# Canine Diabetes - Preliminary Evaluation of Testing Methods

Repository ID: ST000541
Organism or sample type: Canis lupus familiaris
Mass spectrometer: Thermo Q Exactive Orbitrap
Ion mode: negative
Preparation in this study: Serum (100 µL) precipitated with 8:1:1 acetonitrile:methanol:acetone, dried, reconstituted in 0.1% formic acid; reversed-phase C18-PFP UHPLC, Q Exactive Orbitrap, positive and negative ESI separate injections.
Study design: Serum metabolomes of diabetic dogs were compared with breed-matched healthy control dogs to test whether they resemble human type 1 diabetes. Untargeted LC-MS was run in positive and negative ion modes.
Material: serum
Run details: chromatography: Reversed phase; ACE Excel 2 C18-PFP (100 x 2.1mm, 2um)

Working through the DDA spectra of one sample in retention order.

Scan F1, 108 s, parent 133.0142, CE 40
- strong (>25%): 61.010,71.013 [C3H3O2- (CH2O3 lost)],89.024 [C3H5O3- (CO2 lost)]
- medium (5-25%): 56.916,87.008 [C3H3O3- (CH2O2 lost)],96.969,133.014 [precursor]
Result: Ion formula C4H5O5-; adduct and structure open.

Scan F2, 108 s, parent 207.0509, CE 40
- strong (>25%): 73.029 [C3H5O2-],83.013 [C4H3O2-]
- medium (5-25%): 59.013 [C2H3O2-],72.008,85.015,86.024,96.968,98.061,118.993,142.052,142.063,161.046 [C6H9O5- (CH2O2 lost)],162.984
Result: Ion formula C7H11O7-; adduct and structure open.

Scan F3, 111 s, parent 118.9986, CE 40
- strong (>25%): 72.993 [C2HO3- (CH2O2 lost)],75.008 [C2H3O3- (CO2 lost)],95.952
- medium (5-25%): 100.988 [C3HO4- (H2O lost)],118.999 [precursor]
- weak (<5%): 74.024,92.083,92.087,95.905,96.118,104.104,111.119
Result: Ion formula C3H3O5-; adduct and structure open.

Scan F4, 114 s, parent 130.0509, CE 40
- strong (>25%): 58.029 [C2H4NO- (C3H4O2 lost)],86.061 [C4H8NO- (CO2 lost)],88.040 [C3H6NO2- (C2H2O lost)],112.040 [C5H6NO2- (H2O lost)],130.051 [precursor]
- medium (5-25%): 59.013 [C2H3O2- (C3H5NO lost)],69.034 [C4H5O- (CH3NO2 lost)],70.029 [C3H4NO- (C2H4O2 lost)],113.025 [C5H5O3- (NH3 lost)]
- weak (<5%): 92.084
Result: Ion formula C5H8NO3-; adduct and structure open.

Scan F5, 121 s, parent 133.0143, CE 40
- strong (>25%): 61.010,71.013 [C3H3O2- (CH2O3 lost)],87.008 [C3H3O3- (CH2O2 lost)]
- medium (5-25%): 89.024 [C3H5O3- (CO2 lost)],96.970,115.004 [C4H3O4- (H2O lost)]
- weak (<5%): 127.150
Result: Ion formula C4H5O5-; adduct and structure open.

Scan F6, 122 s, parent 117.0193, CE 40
- strong (>25%): 73.029 [C3H5O2- (CO2 lost)]
- medium (5-25%): 60.992 [CHO3- (C3H4O lost)],99.009 [C4H3O3- (H2O lost)],117.020 [precursor]
Result: Ion formula C4H5O4-; adduct and structure open.

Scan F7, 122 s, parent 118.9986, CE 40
- strong (>25%): 72.993 [C2HO3- (CH2O2 lost)],75.008 [C2H3O3- (CO2 lost)]
- medium (5-25%): 95.952,100.988 [C3HO4- (H2O lost)],118.999 [precursor]
- weak (<5%): 56.997,73.029,74.032,92.085,95.043
Result: Ion formula C3H3O5-; adduct and structure open.

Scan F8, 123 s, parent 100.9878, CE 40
- strong (>25%): 72.993 [C2HO3- (CO lost)]
- medium (5-25%): 57.034,73.996
Result: Ion C3HO4-, likely [M-H]- of C3H2O4; structure open.
Candidates, with the chance of each: 4-hydroxyoxetane-2,3-dione, O=C1OC(O)C1=O as [M-H]- (13%); 2,3-Dioxopropanoic acid, O=CC(=O)C(=O)O as [M-H]- (9%); 2,5,6-trioxatricyclo[2.1.1.01,4]hexan-3-ol, OC1OC23OC12O3 as [M-H]- (6%); formyl 2-oxoacetate, O=COC(=O)C=O as [M-H]- (4%); Tartronic acid, O=C(O)C(O)C(=O)O as [M-H-H2O]- (3%); other (65%)

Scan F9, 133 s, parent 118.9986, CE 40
- strong (>25%): 72.993 [C2HO3- (CH2O2 lost)],75.008 [C2H3O3- (CO2 lost)]
- medium (5-25%): 61.988,95.952,100.988 [C3HO4- (H2O lost)],118.999 [precursor]
Result: Ion formula C3H3O5-; adduct and structure open.

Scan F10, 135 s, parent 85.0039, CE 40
- strong (>25%): 85.004 [precursor]
- medium (5-25%): 57.993 [CNO2- (HCN lost)]
- weak (<5%): 68.048
Result: Ion C2HN2O2-, likely [M-H]- of C2H2N2O2; structure open.

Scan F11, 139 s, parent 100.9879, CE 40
- strong (>25%): 72.993 [C2HO3- (CO lost)]
- medium (5-25%): 73.996
- weak (<5%): 57.034
Result: Ion C3HO4-, likely [M-H]- of C3H2O4; structure open.
Candidates, with the chance of each: 4-hydroxyoxetane-2,3-dione, O=C1OC(O)C1=O as [M-H]- (13%); 2,3-Dioxopropanoic acid, O=CC(=O)C(=O)O as [M-H]- (9%); 2,5,6-trioxatricyclo[2.1.1.01,4]hexan-3-ol, OC1OC23OC12O3 as [M-H]- (6%); formyl 2-oxoacetate, O=COC(=O)C=O as [M-H]- (4%); Tartronic acid, O=C(O)C(O)C(=O)O as [M-H-H2O]- (3%); other (65%)

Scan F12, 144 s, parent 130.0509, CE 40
- strong (>25%): 59.013 [C2H3O2- (C3H5NO lost)],61.988,86.061 [C4H8NO- (CO2 lost)],86.922,88.040 [C3H6NO2- (C2H2O lost)],88.988,103.003
- medium (5-25%): 109.135
Result: Ion formula C5H8NO3-; adduct and structure open.

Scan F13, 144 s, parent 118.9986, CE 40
- strong (>25%): 72.993 [C2HO3- (CH2O2 lost)],75.008 [C2H3O3- (CO2 lost)]
- medium (5-25%): 100.988 [C3HO4- (H2O lost)],118.999 [precursor]
- weak (<5%): 61.988,92.084,95.952
Result: Ion formula C3H3O5-; adduct and structure open.

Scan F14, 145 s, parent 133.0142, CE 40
- strong (>25%): 61.010,71.013 [C3H3O2- (CH2O3 lost)],89.024 [C3H5O3- (CO2 lost)]
- medium (5-25%): 87.009 [C3H3O3- (CH2O2 lost)],92.085,96.969,120.034
Result: Ion formula C4H5O5-; adduct and structure open.

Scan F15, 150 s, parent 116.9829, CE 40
- strong (>25%): 60.992 [CHO3- (C2O2 lost)],73.029,116.983 [precursor]
- medium (5-25%): 72.088,92.084
Result: Ion formula C3HO5-; adduct and structure open. Likely class: Carboxylic acids and derivatives. May be an in-source fragment.

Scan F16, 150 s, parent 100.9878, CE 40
- strong (>25%): 72.993 [C2HO3- (CO lost)]
- medium (5-25%): 73.996
Result: Ion C3HO4-, likely [M-H]- of C3H2O4; structure open.
Candidates, with the chance of each: 4-hydroxyoxetane-2,3-dione, O=C1OC(O)C1=O as [M-H]- (13%); 2,3-Dioxopropanoic acid, O=CC(=O)C(=O)O as [M-H]- (9%); 2,5,6-trioxatricyclo[2.1.1.01,4]hexan-3-ol, OC1OC23OC12O3 as [M-H]- (6%); formyl 2-oxoacetate, O=COC(=O)C=O as [M-H]- (4%); Tartronic acid, O=C(O)C(O)C(=O)O as [M-H-H2O]- (3%); other (65%)

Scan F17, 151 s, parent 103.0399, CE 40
- strong (>25%): 57.034 [C3H5O- (CH2O2 lost)],59.013 [C2H3O2- (C2H4O lost)],73.029 [C3H5O2- (CH2O lost)],103.040 [precursor]
- medium (5-25%): 92.085
- weak (<5%): 59.955,75.009,101.060
Result: Ion formula C4H7O3-; adduct and structure open. Likely class: Organooxygen compounds.

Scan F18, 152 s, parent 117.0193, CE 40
- strong (>25%): 60.992 [CHO3- (C3H4O lost)],73.029 [C3H5O2- (CO2 lost)]
- weak (<5%): 74.885,89.073
Result: Ion formula C4H5O4-; adduct and structure open.

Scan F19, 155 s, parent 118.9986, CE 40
- strong (>25%): 72.993 [C2HO3- (CH2O2 lost)],75.008 [C2H3O3- (CO2 lost)]
- medium (5-25%): 100.988 [C3HO4- (H2O lost)],118.999 [precursor]
- weak (<5%): 61.988,92.084,95.910
Result: Ion formula C3H3O5-; adduct and structure open.

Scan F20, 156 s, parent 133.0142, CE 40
- strong (>25%): 61.010,71.013 [C3H3O2- (CH2O3 lost)],89.024 [C3H5O3- (CO2 lost)]
- medium (5-25%): 53.961,87.009 [C3H3O3- (CH2O2 lost)],92.083,96.970,110.067,110.892,133.014 [precursor]
Result: Ion formula C4H5O5-; adduct and structure open.

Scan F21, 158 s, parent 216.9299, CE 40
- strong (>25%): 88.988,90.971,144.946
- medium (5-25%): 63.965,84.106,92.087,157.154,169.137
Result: Unknown.

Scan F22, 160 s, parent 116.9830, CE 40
- strong (>25%): 60.993 [CHO3- (C2O2 lost)],116.983 [precursor]
- medium (5-25%): 58.042,69.031,92.082
Result: Ion formula C3HO5-; adduct and structure open. Likely class: Carboxylic acids and derivatives. May be an in-source fragment.
